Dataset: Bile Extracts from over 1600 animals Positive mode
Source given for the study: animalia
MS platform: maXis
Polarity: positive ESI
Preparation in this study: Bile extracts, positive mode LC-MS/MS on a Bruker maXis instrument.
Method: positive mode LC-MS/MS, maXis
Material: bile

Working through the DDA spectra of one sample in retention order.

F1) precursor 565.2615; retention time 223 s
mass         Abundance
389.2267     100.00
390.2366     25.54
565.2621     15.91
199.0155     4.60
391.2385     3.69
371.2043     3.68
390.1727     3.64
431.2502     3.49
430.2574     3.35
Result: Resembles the [M+Na]+ spectrum of Cholic acid glucuronide (CC(CCC(=O)O)C1CCC2C3C(O)CC4CC(OC5OC(C(=O)O)C(O)C(O)C5O)CCC4(C)C3CC(O)C12C, m/z 607.3089); the precursor differs by -C3H6. So [M+Na]+ of C27H42O11. The link is tentative.
Peak formulas, by exact mass: 565.2621: C27H42NaO11+ (precursor); 390.2366: C21H35NaO5+•; 389.2267: C21H34NaO5+

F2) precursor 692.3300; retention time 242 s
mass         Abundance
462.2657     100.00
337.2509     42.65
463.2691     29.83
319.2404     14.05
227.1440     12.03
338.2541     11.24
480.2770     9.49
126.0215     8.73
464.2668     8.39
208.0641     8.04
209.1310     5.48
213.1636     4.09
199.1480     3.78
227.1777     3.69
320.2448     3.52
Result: Level 3: related to the [M+H]+ ion of Cholic acid glucuronide, CC(CCC(=O)O)C1CCC2C3C(O)CC4CC(OC5OC(C(=O)O)C(O)C(O)C5O)CCC4(C)C3CC(O)C12C, with +C2H5NO2S (+107.0041 Da). That gives C32H53NO13S ([M+H]+). Most simply taurine added as an amide, position undetermined. Treat the relationship as a lead only.
Peak formulas, by exact mass: 464.2668: C22H42NO7S+; 337.2509: C24H33O+; 319.2404: C24H31+; 227.1777: C17H23+; 213.1636: C16H21+; 209.1310: C16H17+; 199.1480: C15H19+

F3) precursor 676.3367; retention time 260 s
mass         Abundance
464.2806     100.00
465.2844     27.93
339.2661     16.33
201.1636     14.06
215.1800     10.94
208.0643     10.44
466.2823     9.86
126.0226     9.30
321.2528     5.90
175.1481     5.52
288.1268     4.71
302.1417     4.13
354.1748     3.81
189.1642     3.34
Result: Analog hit: a known compound | CC(CCC(=O)O)C1CCC2C3CCC4CC(OC5OC(C(=O)O)C(O)C(O)C5O)CCC4(C)C3CC(O)C12C | [M+H]+ | delta +107.0041 | +C2H5NO2S. Likely C32H53NO12S, observed as [M+H]+. Reads as taurine added as an amide. The formula is firmer than the structure.
Peak formulas, by exact mass: 354.1748: C14H28NO9+; 339.2661: C24H35O+; 302.1417: C14H24NO4S+; 215.1800: C16H23+; 201.1636: C15H21+; 189.1642: C14H21+; 175.1481: C13H19+

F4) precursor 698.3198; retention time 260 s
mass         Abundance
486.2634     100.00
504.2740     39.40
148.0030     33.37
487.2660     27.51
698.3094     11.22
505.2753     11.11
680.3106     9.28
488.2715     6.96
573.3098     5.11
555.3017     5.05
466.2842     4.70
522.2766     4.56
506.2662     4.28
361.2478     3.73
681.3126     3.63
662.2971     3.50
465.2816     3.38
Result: Formula C32H53NO12S ([M+Na]+), rings plus double bonds: 7. No structure assigned.
Peak formulas, by exact mass: 698.3094: C32H53NNaO12S+ (precursor); 573.3098: C29H49O9S+; 466.2842: C22H44NO7S+
